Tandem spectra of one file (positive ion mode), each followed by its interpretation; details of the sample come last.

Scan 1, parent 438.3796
# ABUNDANT (> 33 %)
239.1494 [C10H23O6+], 133.0861, 89.0597
# LOW ABUNDANCE (≤ 8 %)
195.1230 [C8H19O5+], 177.1125, 151.0967 [C6H15O4+]
Result: Ion C23H52NO6+, likely [M+NH4]+ of C23H48O6; structure open. Class: Organooxygen compounds. Eluted at 671 s.
Possible structures for C23H48O6 [M+NH4]+ (probability): 2-[2-[2-[2-(2-tridecoxyethoxy)ethoxy]ethoxy]ethoxy]ethanol, CCCCCCCCCCCCCOCCOCCOCCOCCOCCO (13%); CCCCCCCCCCCC(C)OCCOCCOCCOCCOCCO (in silico) (8%); CCCCCCCC(CCCCC)OCCOCCOCCOCCOCCO (3%); none of these (76%)

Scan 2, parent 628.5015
# ABUNDANT (> 33 %)
133.0859, 89.0597 [C4H9O2+]
# LESS ABUNDANT (8–33 %)
415.2538 [C18H39O10+], 177.1122 [C8H17O4+], 87.0440 [C4H7O2+]
# LOW ABUNDANCE (≤ 8 %)
221.1389 [C10H21O5+], 188.1031, 117.0912 [C6H13O2+]
Result: Ion C32H70NO10+, likely [M+NH4]+ of C32H66O10; structure open. Class: Organooxygen compounds. Eluted at 652 s.
Possible structures for C32H66O10 [M+NH4]+ (probability): CCCCCCCCCCCCCCOCCOCCOCCOCCOCCOCCOCCOCCOCCO (50%); none of these (50%)

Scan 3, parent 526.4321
# ABUNDANT (> 33 %)
327.2018 [C14H31O8+], 133.0859, 89.0596
# LESS ABUNDANT (8–33 %)
177.1123
# LOW ABUNDANCE (≤ 8 %)
283.1759 [C12H27O7+], 239.1492 [C10H23O6+]
Result: Ion C27H60NO8+, likely [M+NH4]+ of C27H56O8; structure open. Eluted at 665 s.
Possible structures for C27H56O8 [M+NH4]+ (probability): CCCCCCCCCCCCCOCCOCCOCCOCCOCCOCCOCCO (19%); CCCCCCCCCCCC(C)OCCOCCOCCOCCOCCOCCOCCO (in silico) (10%); none of these (71%)

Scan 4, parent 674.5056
# ABUNDANT (> 33 %)
133.0860, 89.0596 [C4H9O2+]
# LESS ABUNDANT (8–33 %)
503.3080 [C22H47O12+], 177.1126 [C8H17O4+], 117.0910 [C6H13O2+], 103.0389 [C4H7O3+], 87.0440 [C4H7O2+]
# LOW ABUNDANCE (≤ 8 %)
233.1760, 221.1385 [C10H21O5+], 175.1334 [C9H19O3+], 131.0703, 115.0753 [C6H11O2+], 99.0440 [C5H7O2+]
Result: Ion C33H72NO12+, likely [M+NH4]+ of C33H68O12; structure open. Class: Organooxygen compounds. Eluted at 627 s.
Possible structures for C33H68O12 [M+NH4]+ (probability): CCCCCCCCCCCOCCOCCOCCOCCOCCOCCOCCOCCOCCOCCOCCO (26%); CCCCCCCCCC(C)OCCOCCOCCOCCOCCOCCOCCOCCOCCOCCOCCO (in silico) (4%); none of these (70%)

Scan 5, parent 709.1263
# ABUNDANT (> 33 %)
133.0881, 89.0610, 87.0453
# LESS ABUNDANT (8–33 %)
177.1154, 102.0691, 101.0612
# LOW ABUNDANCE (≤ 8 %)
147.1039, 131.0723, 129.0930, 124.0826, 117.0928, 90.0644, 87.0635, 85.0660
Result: No confident match or formula. Eluted at 527 s.

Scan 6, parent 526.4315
# ABUNDANT (> 33 %)
327.2017 [C14H31O8+], 133.0860, 89.0597
# LESS ABUNDANT (8–33 %)
177.1123, 71.0855 [C5H11+]
# LOW ABUNDANCE (≤ 8 %)
509.4044, 283.1759 [C12H27O7+], 239.1492, 221.1387, 87.0440, 85.1012 [C6H13+]
Result: Ion C27H60NO8+, likely [M+NH4]+ of C27H56O8; structure open. Class: Organooxygen compounds. Eluted at 662 s.
Possible structures for C27H56O8 [M+NH4]+ (probability): CCCCCCCCCCCCCOCCOCCOCCOCCOCCOCCOCCO (19%); CCCCCCCCCCCC(C)OCCOCCOCCOCCOCCOCCOCCO (in silico) (10%); none of these (71%)

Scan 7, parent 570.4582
# ABUNDANT (> 33 %)
133.0860, 89.0597 [C4H9O2+]
# LESS ABUNDANT (8–33 %)
371.2279 [C16H35O9+], 177.1124 [C8H17O4+]
# LOW ABUNDANCE (≤ 8 %)
327.2014 [C14H31O8+], 283.1759 [C12H27O7+], 221.1386 [C10H21O5+], 87.0441 [C4H7O2+], 85.1012 [C6H13+]
Result: Level 3: related to the [M+NH4]+ ion of Polidocanol, CCCCCCCCCCCCOCCOCCOCCOCCOCCOCCOCCOCCOCCO, with -CH2O (-30.0106 Da). 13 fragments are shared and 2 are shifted. Formula C29H60O9, [M+NH4]+. The link is tentative. Eluted at 661 s.

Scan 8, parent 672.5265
# ABUNDANT (> 33 %)
133.0860, 89.0597 [C4H9O2+]
# LESS ABUNDANT (8–33 %)
459.2806 [C20H43O11+], 283.1761 [C12H27O7+], 177.1125 [C8H17O4+], 103.0390 [C4H7O3+], 87.0441 [C4H7O2+]
# LOW ABUNDANCE (≤ 8 %)
473.2599, 395.3016 [C20H43O7+], 221.1389, 175.0969, 131.0704 [C6H11O3+], 117.0911, 101.0597
Result: Ion C34H74NO11+, likely [M+NH4]+ of C34H70O11; structure open. Class: Organooxygen compounds. Eluted at 661 s.
Possible structures for C34H70O11 [M+NH4]+ (probability): CCCCCCCCCCCCCCOCCOCCOCCOCCOCCOCCOCCOCCOCCOCCO (28%); CCCCCCCCCCCCC(C)OCCOCCOCCOCCOCCOCCOCCOCCOCCOCCO (in silico) (5%); none of these (67%)

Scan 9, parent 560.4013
# ABUNDANT (> 33 %)
133.0861, 103.0390 [C4H7O3+], 89.0597 [C4H9O2+]
# LESS ABUNDANT (8–33 %)
147.1018 [C7H15O3+], 103.0754 [C5H11O2+], 101.0597 [C5H9O2+], 87.0440 [C4H7O2+]
# LOW ABUNDANCE (≤ 8 %)
249.1706, 205.1441 [C10H21O4+], 191.1284 [C9H19O4+], 177.1127 [C8H17O4+], 161.1176 [C8H17O3+], 131.0704, 73.0283 [C3H5O2+]
Result: Ion C26H58NO11+, likely [M+NH4]+ of C26H54O11; structure open. Class: Organooxygen compounds. Eluted at 396 s.

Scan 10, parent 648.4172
# ABUNDANT (> 33 %)
133.0858, 103.0388 [C4H7O3+], 89.0595 [C4H9O2+], 87.0438 [C4H7O2+]
# LESS ABUNDANT (8–33 %)
177.1123 [C8H17O4+], 117.0544 [C5H9O3+]
# LOW ABUNDANCE (≤ 8 %)
221.1389, 147.1015 [C7H15O3+], 147.0651 [C6H11O4+], 131.0702 [C6H11O3+], 129.0909, 117.0908 [C6H13O2+], 103.0751 [C5H11O2+], 101.0595 [C5H9O2+]
Result: Ion C29H62NO14+, likely [M+NH4]+ of C29H58O14; structure open. Class: Carboxylic acids and derivatives. Eluted at 438 s.
Possible structures for C29H58O14 [M+NH4]+ (probability): COCCOCCOCCOCCOCCOCCOCCOCCOCCOCCOCCOCC(=O)OC(C)(C)C (18%); COC(=O)CCOCCOCCOCCOCCOCCOCCOCCOCCOCCOCCOCCOC(C)C (10%); none of these (72%)

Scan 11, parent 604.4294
# ABUNDANT (> 33 %)
133.0861, 89.0597 [C4H9O2+]
# LESS ABUNDANT (8–33 %)
147.1019 [C7H15O3+], 103.0754 [C5H11O2+], 103.0390 [C4H7O3+], 101.0598 [C5H9O2+], 87.0441 [C4H7O2+]
# LOW ABUNDANCE (≤ 8 %)
205.1442 [C10H21O4+], 191.1284 [C9H19O4+], 177.1127 [C8H17O4+], 161.1176
Result: Ion C28H62NO12+, likely [M+NH4]+ of C28H58O12; structure open. Class: Organooxygen compounds. Eluted at 399 s.

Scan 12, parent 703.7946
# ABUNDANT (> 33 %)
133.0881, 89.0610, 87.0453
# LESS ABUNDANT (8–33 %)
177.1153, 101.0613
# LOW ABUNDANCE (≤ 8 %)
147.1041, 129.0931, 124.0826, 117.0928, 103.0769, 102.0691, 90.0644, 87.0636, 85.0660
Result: Not annotated. Eluted at 545 s.

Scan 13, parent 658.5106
# ABUNDANT (> 33 %)
133.0860, 89.0597 [C4H9O2+]
# LESS ABUNDANT (8–33 %)
459.2803, 177.1124 [C8H17O4+], 87.0441 [C4H7O2+]
# LOW ABUNDANCE (≤ 8 %)
658.5189, 221.1388 [C10H21O5+], 131.0704 [C6H11O3+], 117.0910 [C6H13O2+], 103.0390, 85.1012 [C6H13+]
Result: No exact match. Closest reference: Polidocanol, CCCCCCCCCCCCOCCOCCOCCOCCOCCOCCOCCOCCOCCO ([M+NH4]+ 600.4681), shifted by +58.0419 (+C3H6O). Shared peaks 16, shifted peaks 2. That gives C33H68O11 ([M+NH4]+). The scaffold is a hypothesis. Eluted at 648 s.

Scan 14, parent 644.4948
# ABUNDANT (> 33 %)
133.0861, 89.0597 [C4H9O2+]
# LESS ABUNDANT (8–33 %)
459.2803 [C20H43O11+], 177.1125 [C8H17O4+], 131.0704 [C6H11O3+], 87.0441 [C4H7O2+]
# LOW ABUNDANCE (≤ 8 %)
221.1389, 117.0911
Result: Ion C32H70NO11+, likely [M+NH4]+ of C32H66O11; structure open. Class: Organooxygen compounds. Eluted at 676 s.
Possible structures for C32H66O11 [M+NH4]+ (probability): CCCCCCCCCCCCOCCOCCOCCOCCOCCOCCOCCOCCOCCOCCO (37%); CC(C)CC(C)CC(CC(C)C)OCCOCCOCCOCCOCCOCCOCCOCCOCCOCCO (6%); CCCCCCCCCCC(C)OCCOCCOCCOCCOCCOCCOCCOCCOCCOCCO (in silico) (4%); none of these (53%)

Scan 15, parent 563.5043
# ABUNDANT (> 33 %)
563.5037 [precursor], 109.1008 [C8H13+], 95.0852 [C7H11+], 89.0594, 83.0852 [C6H11+], 81.0695 [C6H9+]
# LESS ABUNDANT (8–33 %)
177.1120, 135.1165 [C10H15+], 133.0856, 123.1165 [C9H15+], 121.1008 [C9H13+], 97.1008 [C7H13+], 85.1008 [C6H13+], 73.0281 [C3H5O2+]
Result: Ion formula C36H67O4+; adduct and structure open. Class: Glycerolipids. Eluted at 608 s.

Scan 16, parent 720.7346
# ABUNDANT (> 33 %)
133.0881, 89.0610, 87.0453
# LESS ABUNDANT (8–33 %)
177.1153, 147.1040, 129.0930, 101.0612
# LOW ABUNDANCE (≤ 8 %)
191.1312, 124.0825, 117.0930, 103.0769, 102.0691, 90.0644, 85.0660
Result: Unknown. Eluted at 555 s.

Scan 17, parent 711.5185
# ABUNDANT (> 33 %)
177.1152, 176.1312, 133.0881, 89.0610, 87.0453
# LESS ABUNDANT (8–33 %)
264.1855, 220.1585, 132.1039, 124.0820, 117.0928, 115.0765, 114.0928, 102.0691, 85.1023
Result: Not annotated. Eluted at 601 s.

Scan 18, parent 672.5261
# ABUNDANT (> 33 %)
133.0860, 89.0597 [C4H9O2+]
# LESS ABUNDANT (8–33 %)
459.2798 [C20H43O11+], 177.1123 [C8H17O4+], 103.0390 [C4H7O3+], 87.0440 [C4H7O2+]
# LOW ABUNDANCE (≤ 8 %)
672.5229 [precursor], 221.1385 [C10H21O5+], 131.0704, 117.0910 [C6H13O2+], 80.0544
Result: Ion C34H74NO11+, likely [M+NH4]+ of C34H70O11; structure open. Class: Organooxygen compounds. Eluted at 669 s.
Possible structures for C34H70O11 [M+NH4]+ (probability): CCCCCCCCCCCCCCOCCOCCOCCOCCOCCOCCOCCOCCOCCOCCO (28%); CCCCCCCCCCCCC(C)OCCOCCOCCOCCOCCOCCOCCOCCOCCOCCO (in silico) (5%); none of these (67%)

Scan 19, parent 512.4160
# ABUNDANT (> 33 %)
327.2016 [C14H31O8+], 133.0859, 89.0597 [C4H9O2+]
# LESS ABUNDANT (8–33 %)
177.1123 [C8H17O4+]
# LOW ABUNDANCE (≤ 8 %)
283.1757 [C12H27O7+], 239.1492 [C10H23O6+], 87.0441
Result: Ion C26H58NO8+, likely [M+NH4]+ of C26H54O8; structure open. Class: Organooxygen compounds. Eluted at 671 s.
Possible structures for C26H54O8 [M+NH4]+ (probability): Dodecylheptaglycol, CCCCCCCCCCCCOCCOCCOCCOCCOCCOCCOCCO (30%); CCCCCCCCCCC(C)OCCOCCOCCOCCOCCOCCOCCO (in silico) (5%); none of these (65%)

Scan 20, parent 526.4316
# ABUNDANT (> 33 %)
327.2020 [C14H31O8+], 133.0860, 89.0597
# LESS ABUNDANT (8–33 %)
177.1124, 71.0855 [C5H11+]
# LOW ABUNDANCE (≤ 8 %)
509.4048 [C27H57O8+ loss of NH3], 283.1760 [C12H27O7+], 239.1493 [C10H23O6+], 221.1387, 87.0440 [C4H7O2+], 85.1012 [C6H13+]
Result: Ion C27H60NO8+, likely [M+NH4]+ of C27H56O8; structure open. Eluted at 648 s.
Possible structures for C27H56O8 [M+NH4]+ (probability): CCCCCCCCCCCCCOCCOCCOCCOCCOCCOCCOCCO (19%); CCCCCCCCCCCC(C)OCCOCCOCCOCCOCCOCCOCCO (in silico) (10%); none of these (71%)

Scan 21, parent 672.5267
# ABUNDANT (> 33 %)
133.0860, 89.0597 [C4H9O2+]
# LESS ABUNDANT (8–33 %)
459.2798 [C20H43O11+], 177.1123 [C8H17O4+], 87.0440 [C4H7O2+]
# LOW ABUNDANCE (≤ 8 %)
672.5236 [precursor], 221.1387
Result: Ion C34H74NO11+, likely [M+NH4]+ of C34H70O11; structure open. Class: Organooxygen compounds. Eluted at 679 s.
Possible structures for C34H70O11 [M+NH4]+ (probability): CCCCCCCCCCCCCCOCCOCCOCCOCCOCCOCCOCCOCCOCCOCCO (28%); CCCCCCCCCCCCC(C)OCCOCCOCCOCCOCCOCCOCCOCCOCCOCCO (in silico) (5%); none of these (67%)

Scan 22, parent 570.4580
# ABUNDANT (> 33 %)
371.2279 [C16H35O9+], 133.0860, 89.0597 [C4H9O2+]
# LESS ABUNDANT (8–33 %)
177.1123 [C8H17O4+], 103.0390 [C4H7O3+], 87.0440 [C4H7O2+]
# LOW ABUNDANCE (≤ 8 %)
385.2075, 327.2018, 283.1756, 221.1388, 215.1281 [C11H19O4+]
Result: Ion C29H64NO9+, likely [M+NH4]+ of C29H60O9; structure open. Class: Organooxygen compounds. Eluted at 645 s.
Possible structures for C29H60O9 [M+NH4]+ (probability): CCCCCCCCCCCC(C)OCCOCCOCCOCCOCCOCCOCCOCCO (26%); CCCCCCCCCCCCCOCCOCCOCCOCCOCCOCCOCCOCCO (14%); CCCCCCCCCCC(CC)OCCOCCOCCOCCOCCOCCOCCOCCO (in silico) (4%); CCCCCCC(CCCCCC)OCCOCCOCCOCCOCCOCCOCCOCCO (in silico) (3%); none of these (53%)

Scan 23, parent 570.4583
# ABUNDANT (> 33 %)
371.2277 [C16H35O9+], 133.0859, 89.0596 [C4H9O2+]
# LESS ABUNDANT (8–33 %)
177.1122 [C8H17O4+]
# LOW ABUNDANCE (≤ 8 %)
327.2013 [C14H31O8+], 283.1755 [C12H27O7+], 87.0440 [C4H7O2+]
Result: Ion C29H64NO9+, likely [M+NH4]+ of C29H60O9; structure open. Class: Organooxygen compounds. Eluted at 665 s.
Possible structures for C29H60O9 [M+NH4]+ (probability): CCCCCCCCCCCC(C)OCCOCCOCCOCCOCCOCCOCCOCCO (26%); CCCCCCCCCCCCCOCCOCCOCCOCCOCCOCCOCCOCCO (14%); CCCCCCCCCCC(CC)OCCOCCOCCOCCOCCOCCOCCOCCO (in silico) (4%); CCCCCCC(CCCCCC)OCCOCCOCCOCCOCCOCCOCCOCCO (in silico) (3%); none of these (53%)

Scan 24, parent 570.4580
# ABUNDANT (> 33 %)
133.0859, 89.0596 [C4H9O2+]
# LESS ABUNDANT (8–33 %)
371.2279 [C16H35O9+], 177.1123 [C8H17O4+]
# LOW ABUNDANCE (≤ 8 %)
553.4302, 327.2018, 283.1756, 221.1387, 117.0910, 87.0440 [C4H7O2+], 85.1011 [C6H13+]
Result: Ion C29H64NO9+, likely [M+NH4]+ of C29H60O9; structure open. Class: Organooxygen compounds. Eluted at 648 s.
Possible structures for C29H60O9 [M+NH4]+ (probability): CCCCCCCCCCCC(C)OCCOCCOCCOCCOCCOCCOCCOCCO (26%); CCCCCCCCCCCCCOCCOCCOCCOCCOCCOCCOCCOCCO (14%); CCCCCCCCCCC(CC)OCCOCCOCCOCCOCCOCCOCCOCCO (in silico) (4%); CCCCCCC(CCCCCC)OCCOCCOCCOCCOCCOCCOCCOCCO (in silico) (3%); none of these (53%)

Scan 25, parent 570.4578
# ABUNDANT (> 33 %)
371.2284 [C16H35O9+], 133.0860, 89.0597 [C4H9O2+]
# LESS ABUNDANT (8–33 %)
177.1125 [C8H17O4+]
# LOW ABUNDANCE (≤ 8 %)
327.2021, 283.1760, 103.0390, 87.0440 [C4H7O2+]
Result: Ion C29H64NO9+, likely [M+NH4]+ of C29H60O9; structure open. Class: Organooxygen compounds. Eluted at 640 s.
Possible structures for C29H60O9 [M+NH4]+ (probability): CCCCCCCCCCCC(C)OCCOCCOCCOCCOCCOCCOCCOCCO (26%); CCCCCCCCCCCCCOCCOCCOCCOCCOCCOCCOCCOCCO (14%); CCCCCCCCCCC(CC)OCCOCCOCCOCCOCCOCCOCCOCCO (in silico) (4%); CCCCCCC(CCCCCC)OCCOCCOCCOCCOCCOCCOCCOCCO (in silico) (3%); none of these (53%)

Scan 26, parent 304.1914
# ABUNDANT (> 33 %)
304.1907 [precursor], 286.1804 [C18H24NO2+ loss of H2O], 248.1282 [C14H18NO3+ loss of C4H8], 230.1177 [C14H16NO2+ loss of C4H10O]
# LESS ABUNDANT (8–33 %)
245.1776 [C16H23NO+•], 244.1696 [C16H22NO+ loss of C2H4O2], 202.1227 [C13H16NO+], 189.1148 [C12H15NO+•]
# LOW ABUNDANCE (≤ 8 %)
258.1851 [C17H24NO+ loss of CH2O2], 247.1204, 192.0653 [C10H10NO3+], 188.1072 [C12H14NO+], 174.0550 [C10H8NO2+], 91.0542 [C7H7+]
Result: Ion formula C18H26NO3+; adduct and structure open. Eluted at 595 s.

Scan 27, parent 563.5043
# ABUNDANT (> 33 %)
563.5032 [precursor], 109.1011 [C8H13+], 95.0854 [C7H11+], 83.0854 [C6H11+], 81.0697 [C6H9+]
# LESS ABUNDANT (8–33 %)
251.2372 [C17H31O+], 149.1325 [C11H17+], 135.1168 [C10H15+], 123.1168 [C9H15+], 121.1011 [C9H13+], 103.0389 [C4H7O3+], 97.1011 [C7H13+], 93.0698 [C7H9+], 85.1011 [C6H13+]
Result: Ion formula C36H67O4+; adduct and structure open. Eluted at 638 s.

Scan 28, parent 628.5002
# ABUNDANT (> 33 %)
133.0859, 89.0596 [C4H9O2+]
# LESS ABUNDANT (8–33 %)
415.2547 [C18H39O10+], 177.1123 [C8H17O4+], 87.0440 [C4H7O2+]
# LOW ABUNDANCE (≤ 8 %)
371.2281, 327.2021, 221.1387 [C10H21O5+], 117.0910, 102.0675
Result: Ion C32H70NO10+, likely [M+NH4]+ of C32H66O10; structure open. Eluted at 672 s.
Possible structures for C32H66O10 [M+NH4]+ (probability): CCCCCCCCCCCCCCOCCOCCOCCOCCOCCOCCOCCOCCOCCO (50%); none of these (50%)

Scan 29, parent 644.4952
# ABUNDANT (> 33 %)
133.0859, 89.0596 [C4H9O2+]
# LESS ABUNDANT (8–33 %)
459.2797 [C20H43O11+], 177.1122 [C8H17O4+], 87.0440 [C4H7O2+]
# LOW ABUNDANCE (≤ 8 %)
221.1387 [C10H21O5+], 117.0910 [C6H13O2+]
Result: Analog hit: Polidocanol | CCCCCCCCCCCCOCCOCCOCCOCCOCCOCCOCCOCCOCCO | [M+NH4]+ | delta +44.0262 | +C2H4O. (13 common, 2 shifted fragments) So [M+NH4]+ of C32H66O11. The link is tentative. Eluted at 672 s.

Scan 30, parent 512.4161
# ABUNDANT (> 33 %)
327.2018 [C14H31O8+], 133.0860, 89.0597 [C4H9O2+]
# LESS ABUNDANT (8–33 %)
177.1124 [C8H17O4+]
# LOW ABUNDANCE (≤ 8 %)
283.1758 [C12H27O7+], 239.1492 [C10H23O6+], 117.0910, 87.0441
Result: Ion C26H58NO8+, likely [M+NH4]+ of C26H54O8; structure open. Class: Organooxygen compounds. Eluted at 648 s.
Possible structures for C26H54O8 [M+NH4]+ (probability): Dodecylheptaglycol, CCCCCCCCCCCCOCCOCCOCCOCCOCCOCCOCCO (30%); CCCCCCCCCCC(C)OCCOCCOCCOCCOCCOCCOCCO (in silico) (5%); none of these (65%)

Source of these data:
Sample origin: Escherichia coli
Mass spectrometer: Orbitrap ID-X
Method: Orbitrap ID-X LC-MS/MS
Extract: XAD resin
Medium: M20
Project: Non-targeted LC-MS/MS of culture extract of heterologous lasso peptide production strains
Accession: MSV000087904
